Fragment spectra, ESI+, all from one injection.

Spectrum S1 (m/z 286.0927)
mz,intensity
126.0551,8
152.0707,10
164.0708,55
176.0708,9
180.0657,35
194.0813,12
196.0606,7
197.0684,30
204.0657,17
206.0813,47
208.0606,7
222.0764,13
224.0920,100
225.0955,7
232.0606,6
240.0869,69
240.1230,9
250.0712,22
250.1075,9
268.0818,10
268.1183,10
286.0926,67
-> C12H16NO7+; most likely C12H15NO7 as [M+H]+. No structure assigned. Elutes at 1.6 min.
Annotated peaks: 152.0707 = C8H10NO2+ (loss of C4H6O5); 164.0708 = C9H10NO2+ (loss of C3H6O5); 176.0708 = C10H10NO2+ (loss of C2H6O5); 180.0657 = C9H10NO3+ (loss of C3H6O4); 194.0813 = C10H12NO3+ (loss of C2H4O4); 196.0606 = C9H10NO4+ (loss of C3H6O3); 197.0684 = C9H11NO4+•; 204.0657 = C11H10NO3+ (loss of CH6O4); 206.0813 = C11H12NO3+ (loss of CH4O4); 208.0606 = C10H10NO4+ (loss of C2H6O3); 222.0764 = C11H12NO4+ (loss of CH2O2 + H2O); 224.0920 = C11H14NO4+ (loss of CH2O3); 232.0606 = C12H10NO4+ (loss of 3 H2O); 240.0869 = C11H14NO5+ (loss of CH2O2); 250.0712 = C12H12NO5+ (loss of 2 H2O); 268.0818 = C12H14NO6+ (loss of H2O); 286.0926 = C12H16NO7+ precursor

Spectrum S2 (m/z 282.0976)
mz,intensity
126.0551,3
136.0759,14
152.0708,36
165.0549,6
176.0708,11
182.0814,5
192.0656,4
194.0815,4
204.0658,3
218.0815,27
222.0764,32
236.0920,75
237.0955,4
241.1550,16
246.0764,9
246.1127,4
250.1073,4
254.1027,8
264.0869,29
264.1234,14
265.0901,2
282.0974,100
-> Ion formula C13H16NO6+; adduct and structure open. Elutes at 1.6 min.
Annotated peaks: 136.0759 = C8H10NO+ (loss of C5H6O5); 152.0708 = C8H10NO2+ (loss of C5H6O4); 165.0549 = C9H9O3+ (loss of C4H7NO3); 176.0708 = C10H10NO2+ (loss of C3H6O4); 182.0814 = C9H12NO3+ (loss of C4H4O3); 192.0656 = C10H10NO3+ (loss of C3H6O3); 194.0815 = C10H12NO3+ (loss of C3H4O3); 204.0658 = C11H10NO3+ (loss of C2H6O3); 218.0815 = C12H12NO3+ (loss of CH2O2 + H2O); 222.0764 = C11H12NO4+ (loss of C2H4O2); 236.0920 = C12H14NO4+ (loss of CH2O2); 246.0764 = C13H12NO4+ (loss of 2 H2O); 254.1027 = C12H16NO5+ (loss of CO); 264.0869 = C13H14NO5+ (loss of H2O); 282.0974 = C13H16NO6+ precursor

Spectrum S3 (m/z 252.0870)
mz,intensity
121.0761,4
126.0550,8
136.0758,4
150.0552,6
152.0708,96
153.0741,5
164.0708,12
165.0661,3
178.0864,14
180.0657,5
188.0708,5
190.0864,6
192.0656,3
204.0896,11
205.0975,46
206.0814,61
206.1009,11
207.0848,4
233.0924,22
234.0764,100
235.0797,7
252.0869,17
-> Ion formula C12H14NO5+; adduct and structure open. Elutes at 1.6 min.
Annotated peaks: 150.0552 = C8H8NO2+ (loss of C4H6O3); 152.0708 = C8H10NO2+ (loss of C4H4O3); 164.0708 = C9H10NO2+ (loss of C3H4O3); 178.0864 = C10H12NO2+ (loss of C2H2O3); 180.0657 = C9H10NO3+ (loss of C3H4O2); 188.0708 = C11H10NO2+ (loss of CH2O2 + H2O); 190.0864 = C11H12NO2+ (loss of CH2O3); 206.0814 = C11H12NO3+ (loss of CH2O2); 234.0764 = C12H12NO4+ (loss of H2O); 252.0869 = C12H14NO5+ precursor

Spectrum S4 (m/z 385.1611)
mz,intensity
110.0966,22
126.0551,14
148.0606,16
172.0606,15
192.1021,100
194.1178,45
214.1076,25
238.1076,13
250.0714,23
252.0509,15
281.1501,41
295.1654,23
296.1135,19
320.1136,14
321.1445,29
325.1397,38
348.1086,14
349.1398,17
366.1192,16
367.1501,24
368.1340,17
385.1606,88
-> C17H25N2O8+; most likely C17H24N2O8 as [M+H]+. No structure assigned. Elutes at 1.6 min.
Annotated peaks: 110.0966 = C7H12N+; 148.0606 = C5H10NO4+; 172.0606 = C7H10NO4+; 192.1021 = C11H14NO2+ (loss of C6H11NO6); 194.1178 = C11H16NO2+ (loss of C6H9NO6); 214.1076 = C10H16NO4+ (loss of C7H9NO4); 238.1076 = C12H16NO4+ (loss of C5H9NO4); 250.0714 = C12H12NO5+ (loss of C5H13NO3); 252.0509 = C11H10NO6+ (loss of C6H15NO2); 281.1501 = C14H21N2O4+ (loss of C3H4O4); 295.1654 = C15H23N2O4+ (loss of C2H2O4); 296.1135 = C14H18NO6+ (loss of C3H7NO2); 320.1136 = C16H18NO6+ (loss of CH7NO2); 321.1445 = C16H21N2O5+ (loss of CH2O2 + H2O); 325.1397 = C15H21N2O6+ (loss of C2H4O2); 349.1398 = C17H21N2O6+ (loss of 2 H2O); 367.1501 = C17H23N2O7+ (loss of H2O); 368.1340 = C17H22NO8+ (loss of NH3); 385.1606 = C17H25N2O8+ precursor

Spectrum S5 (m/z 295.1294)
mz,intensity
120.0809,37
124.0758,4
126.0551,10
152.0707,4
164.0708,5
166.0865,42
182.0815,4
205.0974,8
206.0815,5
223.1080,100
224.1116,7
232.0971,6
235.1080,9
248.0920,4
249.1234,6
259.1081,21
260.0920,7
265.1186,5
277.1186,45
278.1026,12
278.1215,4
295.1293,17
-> C14H19N2O5+; most likely C14H18N2O5 as [M+H]+. No structure assigned. Elutes at 1.6 min.
Annotated peaks: 120.0809 = C8H10N+ (loss of C6H9NO5); 152.0707 = C8H10NO2+ (loss of C6H9NO3); 164.0708 = C9H10NO2+ (loss of C5H9NO3); 166.0865 = C9H12NO2+ (loss of C5H7NO3); 205.0974 = C11H13N2O2+ (loss of C3H6O3); 206.0815 = C11H12NO3+ (loss of C3H7NO2); 223.1080 = C11H15N2O3+ (loss of C3H4O2); 232.0971 = C13H14NO3+ (loss of CH5NO2); 235.1080 = C12H15N2O3+ (loss of C2H4O2); 249.1234 = C13H17N2O3+ (loss of CH2O2); 259.1081 = C14H15N2O3+ (loss of 2 H2O); 260.0920 = C14H14NO4+ (loss of H2O + NH3); 265.1186 = C13H17N2O4+ (loss of CH2O); 277.1186 = C14H17N2O4+ (loss of H2O); 278.1026 = C14H16NO5+ (loss of NH3); 295.1293 = C14H19N2O5+ precursor

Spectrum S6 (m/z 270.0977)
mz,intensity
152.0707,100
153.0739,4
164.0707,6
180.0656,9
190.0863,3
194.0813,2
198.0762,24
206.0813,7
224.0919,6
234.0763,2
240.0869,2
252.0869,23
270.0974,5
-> Ion formula C12H16NO6+; adduct and structure open. Elutes at 1.6 min.
Annotated peaks: 152.0707 = C8H10NO2+ (loss of C4H6O4); 164.0707 = C9H10NO2+ (loss of C3H6O4); 180.0656 = C9H10NO3+ (loss of C3H6O3); 198.0762 = C9H12NO4+ (loss of C3H4O2); 206.0813 = C11H12NO3+ (loss of CH2O2 + H2O); 224.0919 = C11H14NO4+ (loss of CH2O2); 252.0869 = C12H14NO5+ (loss of H2O); 270.0974 = C12H16NO6+ precursor

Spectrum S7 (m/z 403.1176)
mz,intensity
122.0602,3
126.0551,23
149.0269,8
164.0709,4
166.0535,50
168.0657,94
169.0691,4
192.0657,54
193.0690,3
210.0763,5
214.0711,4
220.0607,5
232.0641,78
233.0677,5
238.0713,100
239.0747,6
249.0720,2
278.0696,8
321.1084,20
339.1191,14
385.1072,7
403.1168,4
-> C16H23N2O8S+; most likely C16H22N2O8S as [M+H]+. No structure assigned. Elutes at 1.6 min.
Annotated peaks: 149.0269 = C5H9O3S+; 164.0709 = C9H10NO2+; 166.0535 = C5H12NO3S+; 168.0657 = C8H10NO3+; 192.0657 = C10H10NO3+; 210.0763 = C10H12NO4+ (loss of C6H11NO4S); 220.0607 = C11H10NO4+ (loss of C5H13NO4S); 232.0641 = C9H14NO4S+ (loss of C7H9NO4); 238.0713 = C11H12NO5+ (loss of C5H11NO3S); 278.0696 = C10H16NO6S+ (loss of C6H7NO2); 321.1084 = C15H17N2O6+ (loss of CH6O2S); 339.1191 = C15H19N2O7+ (loss of CH4OS); 385.1072 = C16H21N2O7S+ (loss of H2O); 403.1168 = C16H23N2O8S+ precursor

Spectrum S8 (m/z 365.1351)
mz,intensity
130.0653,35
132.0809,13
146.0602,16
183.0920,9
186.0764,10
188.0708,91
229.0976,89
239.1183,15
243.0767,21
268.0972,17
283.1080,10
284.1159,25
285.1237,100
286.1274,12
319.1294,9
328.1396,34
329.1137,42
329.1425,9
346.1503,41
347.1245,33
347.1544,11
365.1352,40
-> C17H21N2O7+; most likely C17H20N2O7 as [M+H]+. No structure assigned. Likely class: Carboxylic acids and derivatives. Elutes at 1.7 min.
Annotated peaks: 130.0653 = C9H8N+; 132.0809 = C9H10N+; 146.0602 = C9H8NO+; 183.0920 = C12H11N2+ (loss of C5H10O7); 186.0764 = C8H12NO4+ (loss of C9H9NO3); 188.0708 = C11H10NO2+ (loss of C6H11NO5); 229.0976 = C13H13N2O2+ (loss of C4H8O5); 239.1183 = C15H15N2O+ (loss of C2H6O6); 243.0767 = C13H11N2O3+ (loss of C4H10O4); 268.0972 = C16H14NO3+ (loss of CH7NO4); 283.1080 = C16H15N2O3+ (loss of CH6O4); 284.1159 = C16H16N2O3+•; 285.1237 = C16H17N2O3+ (loss of CH4O4); 319.1294 = C16H19N2O5+ (loss of CH2O2); 329.1137 = C17H17N2O5+ (loss of 2 H2O); 347.1245 = C17H19N2O6+ (loss of H2O); 365.1352 = C17H21N2O7+ precursor

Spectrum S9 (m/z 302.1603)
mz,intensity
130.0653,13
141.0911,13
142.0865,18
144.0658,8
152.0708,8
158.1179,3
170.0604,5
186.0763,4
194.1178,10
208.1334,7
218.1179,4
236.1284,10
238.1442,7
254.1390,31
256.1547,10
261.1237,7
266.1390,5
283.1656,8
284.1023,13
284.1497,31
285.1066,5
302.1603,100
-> Ion formula C14H24NO6+; adduct and structure open. Elutes at 1.7 min.
Annotated peaks: 130.0653 = C9H8N+ (loss of C5H16O6); 141.0911 = C8H13O2+ (loss of C6H11NO4); 142.0865 = C7H12NO2+ (loss of C7H12O4); 144.0658 = C6H10NO3+ (loss of C8H14O3); 152.0708 = C8H10NO2+ (loss of C6H14O4); 158.1179 = C8H16NO2+ (loss of C6H8O4); 170.0604 = C11H8NO+ (loss of C3H16O5); 186.0763 = C8H12NO4+ (loss of C6H12O2); 194.1178 = C11H16NO2+ (loss of C3H8O4); 208.1334 = C12H18NO2+ (loss of C2H6O4); 218.1179 = C13H16NO2+ (loss of CH8O4); 236.1284 = C13H18NO3+ (loss of CH6O3); 238.1442 = C13H20NO3+ (loss of CH2O2 + H2O); 254.1390 = C13H20NO4+ (loss of CH4O2); 256.1547 = C13H22NO4+ (loss of CH2O2); 266.1390 = C14H20NO4+ (loss of 2 H2O); 284.1497 = C14H22NO5+ (loss of H2O); 302.1603 = C14H24NO6+ precursor

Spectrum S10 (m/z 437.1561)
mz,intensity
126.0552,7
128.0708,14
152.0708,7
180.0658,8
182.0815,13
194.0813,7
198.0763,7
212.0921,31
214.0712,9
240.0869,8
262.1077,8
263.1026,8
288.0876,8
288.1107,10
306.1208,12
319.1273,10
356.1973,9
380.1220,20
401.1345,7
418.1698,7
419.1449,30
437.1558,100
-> Ion formula probably C20H25N2O9+. Elutes at 1.7 min.
Annotated peaks: 128.0708 = C6H10NO2+; 152.0708 = C8H10NO2+; 180.0658 = C9H10NO3+; 182.0815 = C9H12NO3+; 194.0813 = C10H12NO3+; 198.0763 = C9H12NO4+; 212.0921 = C10H14NO4+; 214.0712 = C9H12NO5+; 240.0869 = C11H14NO5+ (loss of C9H11NO4); 262.1077 = C14H16NO4+ (loss of C6H9NO5); 263.1026 = C13H15N2O4+ (loss of C7H10O5); 288.0876 = C15H14NO5+ (loss of C5H11NO4); 288.1107 = C15H16N2O4+•; 306.1208 = C15H18N2O5+•; 319.1273 = C13H21NO8+•; 380.1220 = C17H20N2O8+•; 401.1345 = C20H21N2O7+ (loss of 2 H2O); 419.1449 = C20H23N2O8+ (loss of H2O); 437.1558 = C20H25N2O9+ precursor

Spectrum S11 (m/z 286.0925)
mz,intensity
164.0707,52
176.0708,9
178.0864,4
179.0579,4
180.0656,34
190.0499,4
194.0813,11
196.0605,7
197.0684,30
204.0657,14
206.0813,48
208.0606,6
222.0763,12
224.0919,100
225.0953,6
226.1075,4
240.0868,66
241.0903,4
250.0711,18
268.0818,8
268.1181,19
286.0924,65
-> C12H16NO7+; most likely C12H15NO7 as [M+H]+. No structure assigned. Elutes at 1.7 min.
Annotated peaks: 164.0707 = C9H10NO2+ (loss of C3H6O5); 176.0708 = C10H10NO2+ (loss of C2H6O5); 178.0864 = C10H12NO2+ (loss of C2H4O5); 180.0656 = C9H10NO3+ (loss of C3H6O4); 190.0499 = C10H8NO3+ (loss of C2H8O4); 194.0813 = C10H12NO3+ (loss of C2H4O4); 196.0605 = C9H10NO4+ (loss of C3H6O3); 197.0684 = C9H11NO4+•; 204.0657 = C11H10NO3+ (loss of CH6O4); 206.0813 = C11H12NO3+ (loss of CH4O4); 208.0606 = C10H10NO4+ (loss of C2H6O3); 222.0763 = C11H12NO4+ (loss of CH2O2 + H2O); 224.0919 = C11H14NO4+ (loss of CH2O3); 240.0868 = C11H14NO5+ (loss of CH2O2); 250.0711 = C12H12NO5+ (loss of 2 H2O); 268.0818 = C12H14NO6+ (loss of H2O); 286.0924 = C12H16NO7+ precursor

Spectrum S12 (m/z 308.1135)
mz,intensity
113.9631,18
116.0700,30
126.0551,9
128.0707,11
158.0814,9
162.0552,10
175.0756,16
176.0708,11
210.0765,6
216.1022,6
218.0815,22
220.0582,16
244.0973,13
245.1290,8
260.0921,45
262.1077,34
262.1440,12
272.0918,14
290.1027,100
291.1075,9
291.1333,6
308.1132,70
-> Ion formula C15H18NO6+; adduct and structure open. Elutes at 1.7 min.
Annotated peaks: 116.0700 = C5H10NO2+ (loss of C10H8O4); 128.0707 = C6H10NO2+ (loss of C9H8O4); 158.0814 = C7H12NO3+ (loss of C8H6O3); 162.0552 = C9H8NO2+ (loss of C6H10O4); 175.0756 = C11H11O2+ (loss of C4H7NO4); 176.0708 = C10H10NO2+ (loss of C5H8O4); 210.0765 = C10H12NO4+ (loss of C5H6O2); 216.1022 = C13H14NO2+ (loss of C2H4O4); 218.0815 = C12H12NO3+ (loss of C3H6O3); 244.0973 = C14H14NO3+ (loss of CH2O2 + H2O); 260.0921 = C14H14NO4+ (loss of CH4O2); 262.1077 = C14H16NO4+ (loss of CH2O2); 272.0918 = C15H14NO4+ (loss of 2 H2O); 290.1027 = C15H16NO5+ (loss of H2O); 308.1132 = C15H18NO6+ precursor

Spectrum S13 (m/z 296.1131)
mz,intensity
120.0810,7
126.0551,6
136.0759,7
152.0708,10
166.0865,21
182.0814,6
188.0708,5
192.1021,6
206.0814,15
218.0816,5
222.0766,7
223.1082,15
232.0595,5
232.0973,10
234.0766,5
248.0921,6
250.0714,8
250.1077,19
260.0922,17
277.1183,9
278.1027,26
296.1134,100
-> Ion formula C14H18NO6+; adduct and structure open. Elutes at 1.7 min.
Annotated peaks: 120.0810 = C8H10N+ (loss of C6H8O6); 136.0759 = C8H10NO+ (loss of C6H8O5); 152.0708 = C8H10NO2+ (loss of C6H8O4); 166.0865 = C9H12NO2+ (loss of C5H6O4); 182.0814 = C9H12NO3+ (loss of C5H6O3); 188.0708 = C11H10NO2+ (loss of C3H8O4); 192.1021 = C11H14NO2+ (loss of C3H4O4); 206.0814 = C11H12NO3+ (loss of C3H6O3); 218.0816 = C12H12NO3+ (loss of C2H6O3); 222.0766 = C11H12NO4+ (loss of C3H6O2); 232.0973 = C13H14NO3+ (loss of CH2O2 + H2O); 234.0766 = C12H12NO4+ (loss of C2H6O2); 248.0921 = C13H14NO4+ (loss of CH4O2); 250.0714 = C12H12NO5+ (loss of C2H6O); 250.1077 = C13H16NO4+ (loss of CH2O2); 260.0922 = C14H14NO4+ (loss of 2 H2O); 278.1027 = C14H16NO5+ (loss of H2O); 296.1134 = C14H18NO6+ precursor

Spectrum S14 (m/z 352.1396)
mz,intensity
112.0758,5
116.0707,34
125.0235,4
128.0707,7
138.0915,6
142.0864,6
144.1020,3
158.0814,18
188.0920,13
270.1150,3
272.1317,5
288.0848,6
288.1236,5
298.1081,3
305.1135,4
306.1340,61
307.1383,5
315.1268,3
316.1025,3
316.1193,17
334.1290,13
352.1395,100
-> C17H22NO7+; most likely C17H21NO7 as [M+H]+. No structure assigned. Elutes at 1.7 min.
Annotated peaks: 112.0758 = C6H10NO+; 116.0707 = C5H10NO2+; 125.0235 = C6H5O3+; 128.0707 = C6H10NO2+; 138.0915 = C8H12NO+; 142.0864 = C7H12NO2+; 144.1020 = C7H14NO2+; 158.0814 = C7H12NO3+ (loss of C10H10O4); 188.0920 = C8H14NO4+ (loss of C9H8O3); 288.1236 = C16H18NO4+ (loss of CH2O2 + H2O); 298.1081 = C17H16NO4+ (loss of 3 H2O); 306.1340 = C16H20NO5+ (loss of CH2O2); 316.1193 = C17H18NO5+ (loss of 2 H2O); 334.1290 = C17H20NO6+ (loss of H2O); 352.1395 = C17H22NO7+ precursor

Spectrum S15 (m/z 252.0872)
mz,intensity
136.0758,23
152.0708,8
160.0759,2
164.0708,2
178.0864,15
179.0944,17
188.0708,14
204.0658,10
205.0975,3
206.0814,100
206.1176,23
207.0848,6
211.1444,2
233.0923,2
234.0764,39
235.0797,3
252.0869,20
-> Ion formula C12H14NO5+; adduct and structure open. Elutes at 1.7 min.
Annotated peaks: 136.0758 = C8H10NO+ (loss of C4H4O4); 152.0708 = C8H10NO2+ (loss of C4H4O3); 178.0864 = C10H12NO2+ (loss of C2H2O3); 179.0944 = C10H13NO2+•; 188.0708 = C11H10NO2+ (loss of CH2O2 + H2O); 204.0658 = C11H10NO3+ (loss of CH4O2); 206.0814 = C11H12NO3+ (loss of CH2O2); 234.0764 = C12H12NO4+ (loss of H2O); 252.0869 = C12H14NO5+ precursor

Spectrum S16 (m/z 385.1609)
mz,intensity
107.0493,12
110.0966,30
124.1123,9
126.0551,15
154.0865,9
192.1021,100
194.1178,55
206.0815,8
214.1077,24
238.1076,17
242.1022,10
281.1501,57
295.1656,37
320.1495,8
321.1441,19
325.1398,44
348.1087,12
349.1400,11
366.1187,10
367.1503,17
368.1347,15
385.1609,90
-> C17H25N2O8+; most likely C17H24N2O8 as [M+H]+. No structure assigned. Elutes at 1.7 min.
Annotated peaks: 107.0493 = C7H7O+; 110.0966 = C7H12N+; 124.1123 = C8H14N+; 154.0865 = C8H12NO2+; 192.1021 = C11H14NO2+ (loss of C6H11NO6); 194.1178 = C11H16NO2+ (loss of C6H9NO6); 206.0815 = C11H12NO3+ (loss of C6H13NO5); 214.1077 = C10H16NO4+ (loss of C7H9NO4); 238.1076 = C12H16NO4+ (loss of C5H9NO4); 242.1022 = C11H16NO5+ (loss of C6H9NO3); 281.1501 = C14H21N2O4+ (loss of C3H4O4); 295.1656 = C15H23N2O4+ (loss of C2H2O4); 321.1441 = C16H21N2O5+ (loss of CH2O2 + H2O); 325.1398 = C15H21N2O6+ (loss of C2H4O2); 349.1400 = C17H21N2O6+ (loss of 2 H2O); 367.1503 = C17H23N2O7+ (loss of H2O); 368.1347 = C17H22NO8+ (loss of NH3); 385.1609 = C17H25N2O8+ precursor

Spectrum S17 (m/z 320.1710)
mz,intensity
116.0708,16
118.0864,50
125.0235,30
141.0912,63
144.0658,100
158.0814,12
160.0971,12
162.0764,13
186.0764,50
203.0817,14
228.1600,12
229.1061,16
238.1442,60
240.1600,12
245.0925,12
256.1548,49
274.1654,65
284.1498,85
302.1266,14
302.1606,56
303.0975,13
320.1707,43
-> C14H26NO7+; most likely C14H25NO7 as [M+H]+. No structure assigned. Elutes at 1.7 min.
Candidates for C14H25NO7 [M+H]+, with the chance of each: 12% O=C(O)CCCC(NC(=O)CC(O)CCCCCO)C(=O)O (in silico); 4% CCCC(=O)N(C(=O)CCC)C1C(O)OC(CO)C(O)C1O; 84% none of these
Annotated peaks: 116.0708 = C5H10NO2+; 118.0864 = C5H12NO2+; 125.0235 = C6H5O3+ (loss of C8H21NO4); 141.0912 = C8H13O2+ (loss of C6H13NO5); 144.0658 = C6H10NO3+ (loss of C8H16O4); 158.0814 = C7H12NO3+ (loss of C7H14O4); 160.0971 = C7H14NO3+ (loss of C7H12O4); 162.0764 = C6H12NO4+ (loss of C8H14O3); 186.0764 = C8H12NO4+ (loss of C6H14O3); 228.1600 = C12H22NO3+ (loss of C2H4O4); 238.1442 = C13H20NO3+ (loss of CH6O4); 240.1600 = C13H22NO3+ (loss of CH4O4); 256.1548 = C13H22NO4+ (loss of CH2O2 + H2O); 274.1654 = C13H24NO5+ (loss of CH2O2); 284.1498 = C14H22NO5+ (loss of 2 H2O); 302.1606 = C14H24NO6+ (loss of H2O); 320.1707 = C14H26NO7+ precursor

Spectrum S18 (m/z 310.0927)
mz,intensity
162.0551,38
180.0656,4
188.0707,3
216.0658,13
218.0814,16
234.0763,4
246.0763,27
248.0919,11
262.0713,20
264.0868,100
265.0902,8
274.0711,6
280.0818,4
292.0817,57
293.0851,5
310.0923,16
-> Ion formula C14H16NO7+; adduct and structure open. Elutes at 1.8 min.
Annotated peaks: 162.0551 = C9H8NO2+ (loss of C5H8O5); 216.0658 = C12H10NO3+ (loss of C2H6O4); 218.0814 = C12H12NO3+ (loss of C2H4O4); 246.0763 = C13H12NO4+ (loss of CH2O2 + H2O); 248.0919 = C13H14NO4+ (loss of CH2O3); 262.0713 = C13H12NO5+ (loss of CH4O2); 264.0868 = C13H14NO5+ (loss of CH2O2); 274.0711 = C14H12NO5+ (loss of 2 H2O); 292.0817 = C14H14NO6+ (loss of H2O); 310.0923 = C14H16NO7+ precursor

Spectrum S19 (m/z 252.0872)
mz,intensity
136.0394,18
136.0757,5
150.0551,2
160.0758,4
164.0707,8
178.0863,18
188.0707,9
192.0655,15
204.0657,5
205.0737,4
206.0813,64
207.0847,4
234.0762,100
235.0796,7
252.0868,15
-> Ion formula C12H14NO5+; adduct and structure open. Elutes at 1.8 min.
Annotated peaks: 136.0394 = C7H6NO2+ (loss of C5H8O3); 136.0757 = C8H10NO+ (loss of C4H4O4); 160.0758 = C10H10NO+ (loss of C2H4O4); 164.0707 = C9H10NO2+ (loss of C3H4O3); 178.0863 = C10H12NO2+ (loss of C2H2O3); 188.0707 = C11H10NO2+ (loss of CH2O2 + H2O); 192.0655 = C10H10NO3+ (loss of C2H4O2); 204.0657 = C11H10NO3+ (loss of CH4O2); 206.0813 = C11H12NO3+ (loss of CH2O2); 234.0762 = C12H12NO4+ (loss of H2O); 252.0868 = C12H14NO5+ precursor

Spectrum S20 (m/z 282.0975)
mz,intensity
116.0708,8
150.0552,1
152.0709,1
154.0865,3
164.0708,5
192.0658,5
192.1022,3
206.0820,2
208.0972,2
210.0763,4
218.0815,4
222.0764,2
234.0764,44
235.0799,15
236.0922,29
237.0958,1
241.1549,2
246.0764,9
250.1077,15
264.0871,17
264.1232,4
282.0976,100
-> Ion formula C13H16NO6+; adduct and structure open. Elutes at 1.9 min.
Annotated peaks: 116.0708 = C5H10NO2+ (loss of C8H6O4); 154.0865 = C8H12NO2+ (loss of C5H4O4); 164.0708 = C9H10NO2+ (loss of C4H6O4); 192.0658 = C10H10NO3+ (loss of C3H6O3); 192.1022 = C11H14NO2+ (loss of C2H2O4); 210.0763 = C10H12NO4+ (loss of C3H4O2); 218.0815 = C12H12NO3+ (loss of CH2O2 + H2O); 222.0764 = C11H12NO4+ (loss of C2H4O2); 234.0764 = C12H12NO4+ (loss of CH4O2); 236.0922 = C12H14NO4+ (loss of CH2O2); 246.0764 = C13H12NO4+ (loss of 2 H2O); 264.0871 = C13H14NO5+ (loss of H2O); 282.0976 = C13H16NO6+ precursor

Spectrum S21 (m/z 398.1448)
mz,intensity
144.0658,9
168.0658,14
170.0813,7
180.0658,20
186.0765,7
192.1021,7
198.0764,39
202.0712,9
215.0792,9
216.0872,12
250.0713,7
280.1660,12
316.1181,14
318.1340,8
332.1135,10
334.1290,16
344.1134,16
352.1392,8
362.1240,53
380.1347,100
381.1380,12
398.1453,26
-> C18H24NO9+; most likely C18H23NO9 as [M+H]+. No structure assigned. Elutes at 1.9 min.
Annotated peaks: 144.0658 = C6H10NO3+; 168.0658 = C8H10NO3+; 170.0813 = C8H12NO3+; 180.0658 = C9H10NO3+; 186.0765 = C8H12NO4+; 192.1021 = C11H14NO2+; 198.0764 = C9H12NO4+; 202.0712 = C8H12NO5+ (loss of C10H12O4); 216.0872 = C9H14NO5+ (loss of C9H10O4); 250.0713 = C12H12NO5+ (loss of C6H12O4); 316.1181 = C17H18NO5+ (loss of CH6O4); 318.1340 = C17H20NO5+ (loss of CH4O4); 332.1135 = C17H18NO6+ (loss of CH6O3); 334.1290 = C17H20NO6+ (loss of CH2O2 + H2O); 344.1134 = C18H18NO6+ (loss of 3 H2O); 352.1392 = C17H22NO7+ (loss of CH2O2); 362.1240 = C18H20NO7+ (loss of 2 H2O); 380.1347 = C18H22NO8+ (loss of H2O); 398.1453 = C18H24NO9+ precursor

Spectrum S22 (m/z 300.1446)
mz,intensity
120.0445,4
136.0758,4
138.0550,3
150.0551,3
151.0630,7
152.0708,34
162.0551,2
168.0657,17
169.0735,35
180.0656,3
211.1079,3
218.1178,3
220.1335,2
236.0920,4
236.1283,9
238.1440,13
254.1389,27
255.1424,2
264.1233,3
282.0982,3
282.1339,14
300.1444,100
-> C14H22NO6+; most likely C14H21NO6 as [M+H]+. No structure assigned. Elutes at 1.9 min.
Annotated peaks: 120.0445 = C7H6NO+ (loss of C7H16O5); 136.0758 = C8H10NO+ (loss of C6H12O5); 138.0550 = C7H8NO2+ (loss of C7H14O4); 150.0551 = C8H8NO2+ (loss of C6H14O4); 151.0630 = C8H9NO2+•; 152.0708 = C8H10NO2+ (loss of C6H12O4); 162.0551 = C9H8NO2+ (loss of C5H14O4); 168.0657 = C8H10NO3+ (loss of C6H12O3); 169.0735 = C8H11NO3+•; 180.0656 = C9H10NO3+ (loss of C5H12O3); 218.1178 = C13H16NO2+ (loss of CH6O4); 220.1335 = C13H18NO2+ (loss of CH4O4); 236.0920 = C12H14NO4+ (loss of C2H8O2); 236.1283 = C13H18NO3+ (loss of CH2O2 + H2O); 238.1440 = C13H20NO3+ (loss of CH2O3); 254.1389 = C13H20NO4+ (loss of CH2O2); 264.1233 = C14H18NO4+ (loss of 2 H2O); 282.1339 = C14H20NO5+ (loss of H2O); 300.1444 = C14H22NO6+ precursor

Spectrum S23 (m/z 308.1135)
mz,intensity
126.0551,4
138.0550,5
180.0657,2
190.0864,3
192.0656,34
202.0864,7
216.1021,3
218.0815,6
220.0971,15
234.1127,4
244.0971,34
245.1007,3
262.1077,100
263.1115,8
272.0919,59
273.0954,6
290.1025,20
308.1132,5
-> Ion formula C15H18NO6+; adduct and structure open. Elutes at 1.9 min.
Annotated peaks: 138.0550 = C7H8NO2+ (loss of C8H10O4); 192.0656 = C10H10NO3+ (loss of C5H8O3); 202.0864 = C12H12NO2+ (loss of C3H6O4); 218.0815 = C12H12NO3+ (loss of C3H6O3); 220.0971 = C12H14NO3+ (loss of C3H4O3); 244.0971 = C14H14NO3+ (loss of CH2O2 + H2O); 262.1077 = C14H16NO4+ (loss of CH2O2); 272.0919 = C15H14NO4+ (loss of 2 H2O); 290.1025 = C15H16NO5+ (loss of H2O); 308.1132 = C15H18NO6+ precursor

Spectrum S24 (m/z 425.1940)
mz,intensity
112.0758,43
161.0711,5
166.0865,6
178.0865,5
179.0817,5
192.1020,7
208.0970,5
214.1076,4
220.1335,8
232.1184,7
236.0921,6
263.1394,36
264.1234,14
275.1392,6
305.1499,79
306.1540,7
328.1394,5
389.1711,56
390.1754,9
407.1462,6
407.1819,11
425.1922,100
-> C20H29N2O8+; most likely C20H28N2O8 as [M+H]+. No structure assigned. Likely class: Carboxylic acids and derivatives. Elutes at 1.9 min.
Annotated peaks: 112.0758 = C6H10NO+; 161.0711 = C9H9N2O+; 166.0865 = C9H12NO2+; 178.0865 = C10H12NO2+; 179.0817 = C9H11N2O2+; 192.1020 = C11H14NO2+; 208.0970 = C11H14NO3+; 214.1076 = C10H16NO4+; 220.1335 = C13H18NO2+; 232.1184 = C10H18NO5+ (loss of C10H11NO3); 236.0921 = C12H14NO4+ (loss of C8H15NO4); 263.1394 = C14H19N2O3+ (loss of C6H10O5); 264.1234 = C14H18NO4+ (loss of C6H11NO4); 275.1392 = C15H19N2O3+ (loss of C5H10O5); 305.1499 = C16H21N2O4+ (loss of C4H8O4); 328.1394 = C15H22NO7+ (loss of C5H7NO); 389.1711 = C20H25N2O6+ (loss of 2 H2O); 407.1819 = C20H27N2O7+ (loss of H2O); 425.1922 = C20H29N2O8+ precursor

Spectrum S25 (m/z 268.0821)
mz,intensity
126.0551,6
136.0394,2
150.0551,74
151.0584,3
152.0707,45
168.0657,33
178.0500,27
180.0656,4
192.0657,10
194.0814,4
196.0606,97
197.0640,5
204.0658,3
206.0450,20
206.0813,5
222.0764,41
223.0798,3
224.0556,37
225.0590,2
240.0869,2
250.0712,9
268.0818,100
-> C12H14NO6+; most likely C12H13NO6 as [M+H]+. No structure assigned. Elutes at 2.0 min.
Annotated peaks: 150.0551 = C8H8NO2+ (loss of C4H6O4); 152.0707 = C8H10NO2+ (loss of C4H4O4); 168.0657 = C8H10NO3+ (loss of C4H4O3); 178.0500 = C9H8NO3+ (loss of C3H6O3); 192.0657 = C10H10NO3+ (loss of C2H4O3); 194.0814 = C10H12NO3+ (loss of C2H2O3); 196.0606 = C9H10NO4+ (loss of C3H4O2); 206.0450 = C10H8NO4+ (loss of C2H6O2); 206.0813 = C11H12NO3+ (loss of CH2O3); 222.0764 = C11H12NO4+ (loss of CH2O2); 224.0556 = C10H10NO5+ (loss of C2H4O); 250.0712 = C12H12NO5+ (loss of H2O); 268.0818 = C12H14NO6+ precursor

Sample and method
Organism or sample type: Herbiconiux sp. YR403
Instrument: Q Exactive
Study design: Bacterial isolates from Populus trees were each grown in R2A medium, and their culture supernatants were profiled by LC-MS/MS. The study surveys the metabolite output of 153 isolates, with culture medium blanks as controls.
Sample metadata: strain: Herbiconiux sp. YR403; method: C18 reverse phase, positive mode, Q Exactive; material: culture supernatant; medium: R2A; extract: methanol-water (1:1)
Title: Populus trees 153 microbial isolates
Keywords: Populus tree, Plant-microbiome
Repository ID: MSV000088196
